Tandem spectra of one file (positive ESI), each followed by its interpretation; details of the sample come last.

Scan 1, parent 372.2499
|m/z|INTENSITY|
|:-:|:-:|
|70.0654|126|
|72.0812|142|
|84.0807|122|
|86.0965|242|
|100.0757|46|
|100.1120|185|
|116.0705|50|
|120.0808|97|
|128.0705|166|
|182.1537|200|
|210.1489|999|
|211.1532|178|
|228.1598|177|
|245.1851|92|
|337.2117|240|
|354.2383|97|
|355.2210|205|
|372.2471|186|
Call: Ion formula probably C18H34N3O5+. Confidence 0.67. Elutes at 2.1 min.
Chance of each structure for C18H33N3O5 [M+H]+: NC(=O)CCCCC(=O)NCCCCCCNC(=O)CCCCC(=O)O (in silico) (0.14); not listed (0.86)
Annotated peaks: 70.0654 C4H8N+; 72.0812 C4H10N+; 84.0807 C5H10N+; 86.0965 C5H12N+; 100.0757 C5H10NO+; 100.1120 C6H14N+; 116.0705 C5H10NO2+; 120.0808 C8H10N+; 128.0705 C6H10NO2+; 182.1537 C11H20NO+; 210.1489 C12H20NO2+; 228.1598 C12H22NO3+; 245.1851 C12H25N2O3+; 337.2117 C18H29N2O4+ loss of H2O + NH3; 354.2383 C18H32N3O4+ loss of H2O; 355.2210 C18H31N2O5+ loss of NH3; 372.2471 C18H34N3O5+ (precursor)

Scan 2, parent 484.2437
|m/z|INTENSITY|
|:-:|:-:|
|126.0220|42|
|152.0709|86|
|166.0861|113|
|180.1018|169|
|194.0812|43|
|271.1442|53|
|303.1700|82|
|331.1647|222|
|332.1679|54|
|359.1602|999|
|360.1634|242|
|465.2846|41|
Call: C26H34N3O6+; most likely C26H33N3O6 as [M+H]+. No structure assigned. Class: Tetrapyrroles and derivatives. Confidence 0.92. Elutes at 3.6 min.
Annotated peaks: 152.0709 C8H10NO2+; 166.0861 C9H12NO2+; 180.1018 C10H14NO2+; 194.0812 C10H12NO3+; 271.1442 C16H19N2O2+; 303.1700 C17H23N2O3+; 331.1647 C18H23N2O4+; 359.1602 C19H23N2O5+

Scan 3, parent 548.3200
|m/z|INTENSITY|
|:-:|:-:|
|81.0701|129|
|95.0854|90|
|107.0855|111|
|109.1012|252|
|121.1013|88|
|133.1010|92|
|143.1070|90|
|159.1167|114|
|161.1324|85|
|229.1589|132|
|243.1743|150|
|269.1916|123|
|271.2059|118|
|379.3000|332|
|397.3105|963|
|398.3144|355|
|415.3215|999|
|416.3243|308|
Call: C27H50NO8S+; most likely C27H46O8S as [M+NH4]+. No structure assigned. Class: Steroids and steroid derivatives. Confidence 0.97. Elutes at 3.6 min.
Annotated peaks: 81.0701 C6H9+; 95.0854 C7H11+; 107.0855 C8H11+; 109.1012 C8H13+; 121.1013 C9H13+; 133.1010 C10H13+; 143.1070 C8H15O2+; 159.1167 C12H15+; 161.1324 C12H17+; 229.1589 C16H21O+; 243.1743 C17H23O+; 271.2059 C19H27O+; 415.3215 C24H47O3S+

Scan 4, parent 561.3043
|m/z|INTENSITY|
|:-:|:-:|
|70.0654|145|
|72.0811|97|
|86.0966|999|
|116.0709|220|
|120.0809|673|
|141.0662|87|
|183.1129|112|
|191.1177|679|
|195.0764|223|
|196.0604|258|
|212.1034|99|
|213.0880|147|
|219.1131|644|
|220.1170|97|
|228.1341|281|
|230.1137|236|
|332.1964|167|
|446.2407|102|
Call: C27H41N6O7+; most likely C27H40N6O7 as [M+H]+. No structure assigned. Class: Polypeptides. Confidence 0.93. Elutes at 2.4 min.
Annotated peaks: 70.0654 C4H8N+; 72.0811 C4H10N+; 86.0966 C5H12N+; 116.0709 C5H10NO2+; 120.0809 C8H10N+; 141.0662 C6H9N2O2+; 183.1129 C9H15N2O2+; 191.1177 C11H15N2O+; 195.0764 C9H11N2O3+; 212.1034 C9H14N3O3+; 219.1131 C12H15N2O2+; 228.1341 C10H18N3O3+; 230.1137 C9H16N3O4+; 332.1964 C18H26N3O3+; 446.2407 C22H32N5O5+

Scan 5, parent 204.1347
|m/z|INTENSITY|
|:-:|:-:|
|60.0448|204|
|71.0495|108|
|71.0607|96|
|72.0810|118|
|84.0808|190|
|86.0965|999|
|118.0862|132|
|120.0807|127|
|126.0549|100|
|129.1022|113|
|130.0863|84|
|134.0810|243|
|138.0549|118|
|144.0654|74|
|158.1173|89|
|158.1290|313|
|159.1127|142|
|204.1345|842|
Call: C8H18N3O3+; most likely C8H17N3O3 as [M+H]+. No structure assigned. Confidence 0.95. Elutes at 0.4 min.
Annotated peaks: 60.0448 C2H6NO+; 71.0495 C4H7O+; 71.0607 C3H7N2+; 72.0810 C4H10N+; 84.0808 C5H10N+; 86.0965 C5H12N+; 118.0862 C5H12NO2+ loss of C3H6N2O; 126.0549 C6H8NO2+ loss of C2H10N2O; 129.1022 C6H13N2O+ loss of C2H5NO2; 130.0863 C6H12NO2+ loss of C2H6N2O; 134.0810 C5H12NO3+ loss of C3H6N2; 144.0654 C6H10NO3+ loss of C2H8N2; 158.1290 C7H16N3O+ loss of CH2O2; 159.1127 C7H15N2O2+ loss of CH3NO; 204.1345 C8H18N3O3+ (precursor)

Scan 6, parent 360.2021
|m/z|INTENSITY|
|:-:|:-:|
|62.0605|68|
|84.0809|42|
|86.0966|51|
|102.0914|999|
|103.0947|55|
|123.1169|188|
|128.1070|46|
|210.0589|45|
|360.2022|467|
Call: C17H30NO7+; most likely C17H29NO7 as [M+H]+. No structure assigned. Confidence 0.90. Elutes at 1.2 min.
Chance of each structure for C17H29NO7 [M+H]+: CC1(C)CC(OC(=O)CC(CC(=O)O)C(=O)O)CC(C)(C)N1CCO (in silico) (0.13); not listed (0.87)
Annotated peaks: 62.0605 C2H8NO+; 84.0809 C5H10N+; 86.0966 C5H12N+; 102.0914 C5H12NO+; 123.1169 C9H15+; 128.1070 C7H14NO+; 360.2022 C17H30NO7+ (precursor)

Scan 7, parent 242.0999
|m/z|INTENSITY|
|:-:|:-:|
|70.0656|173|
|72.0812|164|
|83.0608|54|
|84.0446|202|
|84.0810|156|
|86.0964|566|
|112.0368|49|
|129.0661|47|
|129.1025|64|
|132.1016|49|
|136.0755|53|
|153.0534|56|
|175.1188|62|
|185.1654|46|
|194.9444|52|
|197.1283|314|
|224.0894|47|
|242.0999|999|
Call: C9H17NNaO5+; most likely C9H17NO5 as [M+Na]+. No structure assigned. Confidence 0.92. Elutes at 0.6 min.
Chance of each structure for C9H17NO5 [M+Na]+: pantothenic acid, CC(C)(CO)C(O)C(=O)NCCC(=O)O (0.17); not listed (0.83)
Annotated peaks: 70.0656 C4H8N+; 72.0812 C4H10N+; 84.0446 C4H6NO+; 84.0810 C5H10N+; 86.0964 C5H12N+; 112.0368 C3H7NNaO2+; 132.1016 C6H14NO2+; 136.0755 C8H10NO+; 153.0534 C6H10NaO3+ loss of C3H7NO2; 224.0894 C9H15NNaO4+ loss of H2O; 242.0999 C9H17NNaO5+ (precursor)

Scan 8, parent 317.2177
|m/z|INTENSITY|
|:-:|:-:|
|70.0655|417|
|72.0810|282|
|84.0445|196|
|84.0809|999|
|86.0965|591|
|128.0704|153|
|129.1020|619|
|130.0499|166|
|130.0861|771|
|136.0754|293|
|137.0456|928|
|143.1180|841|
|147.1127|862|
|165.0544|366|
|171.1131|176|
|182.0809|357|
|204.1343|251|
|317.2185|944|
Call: C14H29N4O4+; most likely C14H28N4O4 as [M+H]+. No structure assigned. Class: Polypeptides. Confidence 0.98. Elutes at 0.3 min.
Chance of each structure for C14H28N4O4 [M+H]+: glycylisoleucyllysine, CCC(C)C(NC(=O)CN)C(=O)NC(CCCCN)C(=O)O (0.06); leucylglycyllysine, CC(C)CC(N)C(=O)NCC(=O)NC(CCCCN)C(=O)O (0.03); isoleucylglycyllysine, CCC(C)C(N)C(=O)NCC(=O)NC(CCCCN)C(=O)O (0.03); not listed (0.88)
Annotated peaks: 70.0655 C4H8N+; 72.0810 C4H10N+; 84.0445 C4H6NO+; 84.0809 C5H10N+; 86.0965 C5H12N+; 128.0704 C6H10NO2+; 129.1020 C6H13N2O+; 130.0499 C5H8NO3+; 130.0861 C6H12NO2+; 136.0754 C8H10NO+; 137.0456 C5H5N4O+; 143.1180 C7H15N2O+; 147.1127 C6H15N2O2+; 165.0544 C9H9O3+; 171.1131 C8H15N2O2+; 204.1343 C8H18N3O3+; 317.2185 C14H29N4O4+ (precursor)

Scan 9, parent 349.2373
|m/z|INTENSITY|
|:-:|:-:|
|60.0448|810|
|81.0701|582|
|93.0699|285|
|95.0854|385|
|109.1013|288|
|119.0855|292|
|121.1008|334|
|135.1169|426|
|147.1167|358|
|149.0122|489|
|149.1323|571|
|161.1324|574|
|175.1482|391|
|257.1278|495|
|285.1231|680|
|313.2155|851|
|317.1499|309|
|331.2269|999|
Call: Composition C21H33O4+; not identified further. Confidence 1.00. Elutes at 3.6 min.
Chance of each structure for C21H32O4 [M+H]+: CC(=O)C1(O)CCC2C3CCC4CC(O)CCC4(C)C3C(=O)CC21C (0.27); Alfadolone, CC12CC(=O)C3C(CCC4CC(O)CCC43C)C1CCC2C(=O)CO (0.16); CC12CCC(O)CC1CCC1C2C(=O)CC2(C)C1CCC(=O)C2(C)O (0.04); not listed (0.53)
Annotated peaks: 81.0701 C6H9+; 93.0699 C7H9+; 95.0854 C7H11+; 109.1013 C8H13+; 119.0855 C9H11+; 121.1008 C9H13+; 135.1169 C10H15+; 147.1167 C11H15+; 149.1323 C11H17+; 161.1324 C12H17+; 175.1482 C13H19+; 313.2155 C21H29O2+ loss of 2 H2O; 331.2269 C21H31O3+ loss of H2O

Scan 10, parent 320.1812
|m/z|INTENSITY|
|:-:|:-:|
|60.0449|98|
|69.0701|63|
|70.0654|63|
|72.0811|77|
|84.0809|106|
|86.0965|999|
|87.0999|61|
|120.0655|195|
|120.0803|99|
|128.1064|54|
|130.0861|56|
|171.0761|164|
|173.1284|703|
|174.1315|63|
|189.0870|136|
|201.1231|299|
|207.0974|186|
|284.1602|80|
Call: C13H26N3O6+; most likely C13H25N3O6 as [M+H]+. No structure assigned. Class: Polypeptides. Confidence 0.99. Elutes at 0.5 min.
Chance of each structure for C13H25N3O6 [M+H]+: Leu-Ser-Thr, CC(C)CC(N)C(=O)NC(CO)C(=O)NC(C(=O)O)C(C)O (0.21); Ile-Ser-Thr, CCC(C)C(N)C(=O)NC(CO)C(=O)NC(C(=O)O)C(C)O (0.04); not listed (0.75)
Annotated peaks: 60.0449 C2H6NO+; 69.0701 C5H9+; 70.0654 C4H8N+; 72.0811 C4H10N+; 84.0809 C5H10N+; 86.0965 C5H12N+; 120.0655 C4H10NO3+; 120.0803 C8H10N+; 128.1064 C7H14NO+; 130.0861 C6H12NO2+; 171.0761 C7H11N2O3+; 173.1284 C8H17N2O2+; 189.0870 C7H13N2O4+; 201.1231 C9H17N2O3+; 207.0974 C7H15N2O5+; 284.1602 C13H22N3O4+ loss of 2 H2O

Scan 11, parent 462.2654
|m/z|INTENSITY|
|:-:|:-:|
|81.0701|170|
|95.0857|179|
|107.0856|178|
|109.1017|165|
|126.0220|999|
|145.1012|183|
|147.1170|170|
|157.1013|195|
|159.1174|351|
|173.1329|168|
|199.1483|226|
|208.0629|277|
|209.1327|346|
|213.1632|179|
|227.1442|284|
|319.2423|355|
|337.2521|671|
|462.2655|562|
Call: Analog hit: (((7a,12b)-7,12-dihydroxy-24-oxocholan-24-yl)amino)ethanesulfonic acid | CC(CCC(=O)NCCS(=O)(=O)O)C1CCC2C3C(O)CC4CCCCC4(C)C3CC(O)C12C | [M+H-2H2O]+ | delta -2.0157 | -H2. Ion formula C26H40NO4S+. The formula is firmer than the structure. Elutes at 3.3 min.
Annotated peaks: 81.0701 C6H9+; 95.0857 C7H11+; 107.0856 C8H11+; 109.1017 C8H13+; 126.0220 C2H8NO3S+; 145.1012 C11H13+; 147.1170 C11H15+; 157.1013 C12H13+; 159.1174 C12H15+; 173.1329 C13H17+; 199.1483 C15H19+; 208.0629 C7H14NO4S+; 209.1327 C16H17+; 213.1632 C16H21+; 227.1442 C16H19O+; 319.2423 C24H31+; 337.2521 C24H33O+; 462.2655 C26H40NO4S+ (precursor)

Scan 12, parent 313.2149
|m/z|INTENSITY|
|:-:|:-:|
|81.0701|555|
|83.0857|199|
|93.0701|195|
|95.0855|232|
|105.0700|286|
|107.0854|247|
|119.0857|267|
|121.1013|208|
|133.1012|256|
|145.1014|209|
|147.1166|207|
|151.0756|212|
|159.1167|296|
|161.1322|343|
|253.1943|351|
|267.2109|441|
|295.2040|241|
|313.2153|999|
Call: Composition C21H29O2+; not identified further. Confidence 0.99. Co-elutes with scan 9, which gives this ion as a fragment: possibly formed in the source. Elutes at 3.6 min.
Annotated peaks: 81.0701 C6H9+; 83.0857 C6H11+; 93.0701 C7H9+; 95.0855 C7H11+; 105.0700 C8H9+; 107.0854 C8H11+; 119.0857 C9H11+; 121.1013 C9H13+; 133.1012 C10H13+; 145.1014 C11H13+; 147.1166 C11H15+; 151.0756 C9H11O2+; 159.1167 C12H15+; 161.1322 C12H17+; 253.1943 C19H25+ loss of C2H4O2; 267.2109 C20H27+ loss of CH2O2; 295.2040 C21H27O+ loss of H2O; 313.2153 C21H29O2+ (precursor)

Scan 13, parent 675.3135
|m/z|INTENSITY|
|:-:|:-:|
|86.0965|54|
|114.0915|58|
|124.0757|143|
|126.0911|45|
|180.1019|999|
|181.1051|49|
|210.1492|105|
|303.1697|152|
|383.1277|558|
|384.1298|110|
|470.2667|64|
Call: Unassigned. Elutes at 3.4 min.

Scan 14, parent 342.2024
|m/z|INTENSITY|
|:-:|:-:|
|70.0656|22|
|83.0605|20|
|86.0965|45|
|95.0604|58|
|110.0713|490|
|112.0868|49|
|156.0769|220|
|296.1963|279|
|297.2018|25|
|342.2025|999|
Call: C16H28N3O5+; most likely C16H27N3O5 as [M+H]+. No structure assigned. Class: Carboxylic acids and derivatives. Confidence 0.88. Elutes at 0.6 min.
Chance of each structure for C16H27N3O5 [M+H]+: O=C(CC(O)CCCCCCCO)NC(Cc1cnc[nH]1)C(=O)O (in silico) (0.16); not listed (0.84)
Annotated peaks: 70.0656 C4H8N+; 83.0605 C4H7N2+; 86.0965 C5H12N+; 95.0604 C5H7N2+; 110.0713 C5H8N3+; 112.0868 C5H10N3+; 156.0769 C6H10N3O2+; 296.1963 C15H26N3O3+ loss of CH2O2; 342.2025 C16H28N3O5+ (precursor)

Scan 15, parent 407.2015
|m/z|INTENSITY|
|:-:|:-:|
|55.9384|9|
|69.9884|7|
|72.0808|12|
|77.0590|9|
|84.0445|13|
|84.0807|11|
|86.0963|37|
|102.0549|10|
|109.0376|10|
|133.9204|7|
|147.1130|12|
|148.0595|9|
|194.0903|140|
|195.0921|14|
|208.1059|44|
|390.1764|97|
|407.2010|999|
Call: C16H28N6NaO5+; most likely C16H28N6O5 as [M+Na]+. No structure assigned. Confidence 0.91. Elutes at 0.4 min.
Annotated peaks: 72.0808 C4H10N+; 77.0590 C3H9O2+; 84.0445 C4H6NO+; 84.0807 C5H10N+; 86.0963 C5H12N+; 102.0549 C4H8NO2+; 109.0376 C3H6N2NaO+; 147.1130 C6H15N2O2+; 194.0903 C7H13N3NaO2+; 208.1059 C8H15N3NaO2+; 390.1764 C16H25N5NaO5+ loss of NH3; 407.2010 C16H28N6NaO5+ (precursor)

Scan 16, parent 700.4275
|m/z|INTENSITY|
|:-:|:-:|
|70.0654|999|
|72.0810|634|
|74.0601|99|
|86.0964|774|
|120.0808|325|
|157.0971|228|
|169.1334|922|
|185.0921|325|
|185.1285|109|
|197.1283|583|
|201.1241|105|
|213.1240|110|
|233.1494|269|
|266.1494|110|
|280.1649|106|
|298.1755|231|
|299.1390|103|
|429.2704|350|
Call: C32H58N7O10+; most likely C32H57N7O10 as [M+H]+. No structure assigned. Confidence 0.98. Elutes at 2.6 min.
Annotated peaks: 70.0654 C4H8N+; 72.0810 C4H10N+; 74.0601 C3H8NO+; 86.0964 C5H12N+; 120.0808 C8H10N+; 157.0971 C7H13N2O2+; 169.1334 C9H17N2O+; 185.0921 C8H13N2O3+; 185.1285 C9H17N2O2+; 197.1283 C10H17N2O2+; 201.1241 C9H17N2O3+; 213.1240 C10H17N2O3+; 266.1494 C13H20N3O3+; 280.1649 C14H22N3O3+; 299.1390 C17H19N2O3+

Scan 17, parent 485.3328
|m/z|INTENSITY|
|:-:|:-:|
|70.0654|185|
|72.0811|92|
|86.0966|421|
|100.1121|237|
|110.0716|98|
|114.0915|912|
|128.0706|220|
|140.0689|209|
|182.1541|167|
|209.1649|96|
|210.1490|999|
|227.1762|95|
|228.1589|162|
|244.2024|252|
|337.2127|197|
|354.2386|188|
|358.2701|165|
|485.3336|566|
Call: C24H45N4O6+; most likely C24H44N4O6 as [M+H]+. No structure assigned. Confidence 0.94. Elutes at 2.4 min.
Annotated peaks: 70.0654 C4H8N+; 72.0811 C4H10N+; 86.0966 C5H12N+; 100.1121 C6H14N+; 110.0716 C5H8N3+; 114.0915 C6H12NO+; 128.0706 C6H10NO2+; 140.0689 C5H8N4O+•; 182.1541 C11H20NO+; 209.1649 C12H21N2O+; 210.1490 C12H20NO2+; 227.1762 C12H23N2O2+; 228.1589 C12H22NO3+; 244.2024 C12H26N3O2+; 337.2127 C18H29N2O4+; 354.2386 C18H32N3O4+; 358.2701 C18H36N3O4+; 485.3336 C24H45N4O6+ (precursor)

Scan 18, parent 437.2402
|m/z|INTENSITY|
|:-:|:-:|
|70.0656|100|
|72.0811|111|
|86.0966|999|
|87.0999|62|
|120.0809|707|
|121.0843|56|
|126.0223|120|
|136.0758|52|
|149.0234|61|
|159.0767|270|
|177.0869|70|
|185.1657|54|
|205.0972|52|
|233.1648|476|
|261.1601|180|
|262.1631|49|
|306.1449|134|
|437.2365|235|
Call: C21H33N4O6+; most likely C21H32N4O6 as [M+H]+. No structure assigned. Confidence 0.97. Elutes at 2.1 min.
Chance of each structure for C21H32N4O6 [M+H]+: CC(C)CC(NC(=O)C(N)Cc1ccccc1)C(=O)NC(C)C(=O)NC(CO)C(=O)O (in silico) (0.13); CCC(C)C(NC(=O)C(N)Cc1ccccc1)C(=O)NC(C)C(=O)NC(CO)C(=O)O (in silico) (0.04); not listed (0.83)
Annotated peaks: 70.0656 C4H8N+; 72.0811 C4H10N+; 86.0966 C5H12N+; 120.0809 C8H10N+; 136.0758 C8H10NO+; 149.0234 C8H5O3+; 159.0767 C6H11N2O3+; 177.0869 C6H13N2O4+; 185.1657 C10H21N2O+; 205.0972 C11H13N2O2+; 233.1648 C14H21N2O+; 261.1601 C15H21N2O2+; 306.1449 C15H20N3O4+; 437.2365 C21H33N4O6+ (precursor)

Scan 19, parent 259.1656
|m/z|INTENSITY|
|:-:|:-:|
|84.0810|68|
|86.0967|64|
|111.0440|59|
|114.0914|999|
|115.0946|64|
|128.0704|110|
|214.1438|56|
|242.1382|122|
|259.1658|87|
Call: Composition C12H23N2O4+; not identified further. Class: Fatty Acyls. Confidence 1.00. Elutes at 1.5 min.
Annotated peaks: 84.0810 C5H10N+; 86.0967 C5H12N+; 111.0440 C6H7O2+; 114.0914 C6H12NO+; 128.0704 C6H10NO2+; 214.1438 C11H20NO3+ loss of CH3NO; 242.1382 C12H20NO4+ loss of NH3; 259.1658 C12H23N2O4+ (precursor)

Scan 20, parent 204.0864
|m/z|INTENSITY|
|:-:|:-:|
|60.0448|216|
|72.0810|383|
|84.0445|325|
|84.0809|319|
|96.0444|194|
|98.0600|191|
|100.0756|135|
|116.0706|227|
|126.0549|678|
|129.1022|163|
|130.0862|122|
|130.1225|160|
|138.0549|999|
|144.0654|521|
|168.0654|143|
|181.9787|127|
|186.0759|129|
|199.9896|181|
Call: Composition C8H14NO5+; not identified further. May be an in-source fragment. Confidence 1.00. Elutes at 0.3 min.
Annotated peaks: 60.0448 C2H6NO+; 72.0810 C4H10N+; 84.0445 C4H6NO+; 84.0809 C5H10N+; 96.0444 C5H6NO+; 98.0600 C5H8NO+; 100.0756 C5H10NO+; 116.0706 C5H10NO2+ loss of C3H4O3; 126.0549 C6H8NO2+ loss of C2H6O3; 130.0862 C6H12NO2+ loss of C2H2O3; 138.0549 C7H8NO2+ loss of CH6O3; 144.0654 C6H10NO3+ loss of C2H4O2; 168.0654 C8H10NO3+ loss of 2 H2O; 186.0759 C8H12NO4+ loss of H2O

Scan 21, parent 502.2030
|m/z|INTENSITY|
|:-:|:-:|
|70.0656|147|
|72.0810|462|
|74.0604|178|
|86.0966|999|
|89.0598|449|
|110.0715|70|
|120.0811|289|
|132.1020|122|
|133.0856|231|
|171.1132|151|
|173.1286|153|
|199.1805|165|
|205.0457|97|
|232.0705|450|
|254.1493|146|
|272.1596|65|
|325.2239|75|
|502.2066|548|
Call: Composition C24H33NNaO9+; not identified further. This ion alone may not settle the call. Confidence 0.96. Elutes at 2.3 min.
Annotated peaks: 70.0656 C4H8N+; 72.0810 C4H10N+; 74.0604 C3H8NO+; 86.0966 C5H12N+; 89.0598 C4H9O2+; 120.0811 C8H10N+; 132.1020 C6H14NO2+; 133.0856 C6H13O3+; 205.0457 C9H10NaO4+; 232.0705 C11H13NaO4+•; 502.2066 C24H33NNaO9+ (precursor)

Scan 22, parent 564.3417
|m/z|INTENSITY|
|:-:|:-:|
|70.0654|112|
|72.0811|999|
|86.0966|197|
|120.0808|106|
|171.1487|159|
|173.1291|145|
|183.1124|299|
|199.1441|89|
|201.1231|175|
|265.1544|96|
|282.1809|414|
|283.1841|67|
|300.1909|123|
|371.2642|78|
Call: C28H46N5O7+; most likely C28H45N5O7 as [M+H]+. No structure assigned. Confidence 0.96. Elutes at 2.7 min.
Annotated peaks: 70.0654 C4H8N+; 72.0811 C4H10N+; 86.0966 C5H12N+; 120.0808 C8H10N+; 171.1487 C9H19N2O+; 173.1291 C8H17N2O2+; 183.1124 C9H15N2O2+; 199.1441 C10H19N2O2+; 201.1231 C9H17N2O3+; 265.1544 C14H21N2O3+; 282.1809 C14H24N3O3+; 300.1909 C14H26N3O4+; 371.2642 C18H35N4O4+

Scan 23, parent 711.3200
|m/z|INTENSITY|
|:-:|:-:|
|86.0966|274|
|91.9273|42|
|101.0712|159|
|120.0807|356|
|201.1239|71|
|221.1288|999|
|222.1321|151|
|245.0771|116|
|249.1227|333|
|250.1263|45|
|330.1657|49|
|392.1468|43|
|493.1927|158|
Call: C31H47N6O13+; most likely C31H46N6O13 as [M+H]+. No structure assigned. Class: Carboxylic acids and derivatives. Confidence 0.94. Elutes at 2.1 min.
Annotated peaks: 86.0966 C5H12N+; 101.0712 C4H9N2O+; 120.0807 C8H10N+; 201.1239 C9H17N2O3+; 221.1288 C12H17N2O2+; 249.1227 C13H17N2O3+; 330.1657 C14H24N3O6+; 392.1468 C18H22N3O7+

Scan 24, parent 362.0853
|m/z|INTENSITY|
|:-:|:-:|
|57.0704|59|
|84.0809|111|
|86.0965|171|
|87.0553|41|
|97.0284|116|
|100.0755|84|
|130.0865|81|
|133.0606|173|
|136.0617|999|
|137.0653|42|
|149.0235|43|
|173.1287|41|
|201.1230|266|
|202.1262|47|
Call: C11H17N5O7P+; most likely C11H16N5O7P as [M+H]+. No structure assigned. Confidence 0.97. Elutes at 0.4 min.
Chance of each structure for C11H16N5O7P [M+H]+: COP(=O)(O)OCC1OC(n2cnc3c(N)ncnc32)C(O)C1O (0.18); 2'-O-methyladenosine 5'-monophosphate, COC1C(O)C(COP(=O)(O)O)OC1n1cnc2c(N)ncnc21 (0.06); not listed (0.76)
Annotated peaks: 57.0704 C4H9+; 84.0809 C5H10N+; 86.0965 C5H12N+; 87.0553 C3H7N2O+; 97.0284 C5H5O2+; 100.0755 C5H10NO+; 130.0865 C6H12NO2+; 133.0606 C4H9N2O3+; 136.0617 C5H6N5+; 149.0235 C8H5O3+; 173.1287 C8H17N2O2+; 201.1230 C9H17N2O3+

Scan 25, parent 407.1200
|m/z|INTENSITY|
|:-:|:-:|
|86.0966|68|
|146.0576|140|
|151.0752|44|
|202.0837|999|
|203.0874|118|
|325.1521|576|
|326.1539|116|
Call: No annotation. Elutes at 2.6 min.

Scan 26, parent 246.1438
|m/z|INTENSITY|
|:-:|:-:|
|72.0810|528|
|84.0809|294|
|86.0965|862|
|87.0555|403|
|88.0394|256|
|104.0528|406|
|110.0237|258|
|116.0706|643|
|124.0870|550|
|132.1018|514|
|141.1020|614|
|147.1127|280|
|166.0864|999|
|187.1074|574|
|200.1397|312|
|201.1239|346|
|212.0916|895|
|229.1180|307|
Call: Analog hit: aspartylleucine | CC(C)CC(NC(=O)C(N)CC(=O)O)C(=O)O | [M+H]+ | delta -0.9840 | +HN -O. Likely C10H19N3O4, observed as [M+H]+. The formula is firmer than the structure. Elutes at 0.6 min.
Annotated peaks: 72.0810 C4H10N+; 84.0809 C5H10N+; 86.0965 C5H12N+; 87.0555 C3H7N2O+; 88.0394 C3H6NO2+; 110.0237 C5H4NO2+; 116.0706 C5H10NO2+; 132.1018 C6H14NO2+; 141.1020 C7H13N2O+; 166.0864 C9H12NO2+ loss of CH8N2O2; 187.1074 C8H15N2O3+ loss of C2H5NO; 200.1397 C9H18N3O2+ loss of CH2O2; 201.1239 C9H17N2O3+ loss of CH3NO; 229.1180 C10H17N2O4+ loss of NH3

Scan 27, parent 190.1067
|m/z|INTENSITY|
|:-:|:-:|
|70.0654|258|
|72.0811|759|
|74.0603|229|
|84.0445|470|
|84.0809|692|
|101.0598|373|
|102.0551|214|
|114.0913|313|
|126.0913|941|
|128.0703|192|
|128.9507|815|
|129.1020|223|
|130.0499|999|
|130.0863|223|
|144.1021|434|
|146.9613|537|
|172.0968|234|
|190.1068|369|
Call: Composition C8H16NO4+; not identified further. Confidence 1.00. Elutes at 0.3 min.
Annotated peaks: 70.0654 C4H8N+; 72.0811 C4H10N+; 74.0603 C3H8NO+; 84.0445 C4H6NO+; 84.0809 C5H10N+; 101.0598 C5H9O2+ loss of C3H7NO2; 102.0551 C4H8NO2+ loss of C4H8O2; 114.0913 C6H12NO+ loss of C2H4O3; 126.0913 C7H12NO+ loss of CH2O2 + H2O; 128.0703 C6H10NO2+ loss of C2H6O2; 130.0499 C5H8NO3+ loss of C3H8O; 130.0863 C6H12NO2+ loss of C2H4O2; 144.1021 C7H14NO2+ loss of CH2O2; 172.0968 C8H14NO3+ loss of H2O; 190.1068 C8H16NO4+ (precursor)

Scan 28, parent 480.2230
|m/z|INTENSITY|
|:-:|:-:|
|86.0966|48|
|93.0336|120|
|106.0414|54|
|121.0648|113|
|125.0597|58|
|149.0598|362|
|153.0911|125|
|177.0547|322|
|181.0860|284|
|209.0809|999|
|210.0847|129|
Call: C24H34NO9+; most likely C24H30O9 as [M+NH4]+. No structure assigned. Confidence 0.97. Elutes at 2.3 min.
Annotated peaks: 93.0336 C6H5O+; 121.0648 C8H9O+; 125.0597 C7H9O2+; 149.0598 C9H9O2+; 153.0911 C9H13O2+; 177.0547 C10H9O3+; 181.0860 C10H13O3+; 209.0809 C11H13O4+

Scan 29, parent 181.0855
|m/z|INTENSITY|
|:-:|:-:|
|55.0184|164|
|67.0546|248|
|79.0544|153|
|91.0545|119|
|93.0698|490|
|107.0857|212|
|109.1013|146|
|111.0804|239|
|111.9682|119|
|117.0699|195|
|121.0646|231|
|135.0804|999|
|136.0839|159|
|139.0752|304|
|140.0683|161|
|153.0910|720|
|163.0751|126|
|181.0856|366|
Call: Composition C10H13O3+; not identified further. Confidence 1.00. Elutes at 2.5 min.
Annotated peaks: 55.0184 C3H3O+; 67.0546 C5H7+; 79.0544 C6H7+; 91.0545 C7H7+ loss of C3H6O3; 93.0698 C7H9+ loss of C3H4O3; 107.0857 C8H11+ loss of C2H2O3; 109.1013 C8H13+ loss of C2O3; 111.0804 C7H11O+ loss of C3H2O2; 117.0699 C9H9+ loss of CH2O2 + H2O; 121.0646 C8H9O+ loss of C2H4O2; 135.0804 C9H11O+ loss of CH2O2; 139.0752 C8H11O2+ loss of C2H2O; 153.0910 C9H13O2+ loss of CO; 163.0751 C10H11O2+ loss of H2O; 181.0856 C10H13O3+ (precursor)

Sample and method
Source: Mus musculus
Acquired on: Q Exactive
Study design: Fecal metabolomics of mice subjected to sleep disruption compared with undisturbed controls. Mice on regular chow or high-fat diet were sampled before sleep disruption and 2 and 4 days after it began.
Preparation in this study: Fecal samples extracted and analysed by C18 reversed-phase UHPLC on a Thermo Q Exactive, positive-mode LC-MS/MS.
Sample metadata: medium: high-fat diet; material: feces; latitude and longitude as deposited: 42.06 N, 87.67 W; time: before sleep disruption; strain: C57BL/6N; method: C18 RP UHPLC, Q Exactive, positive mode; treatment: control (no sleep disruption)
Title: ONR MouseStudy
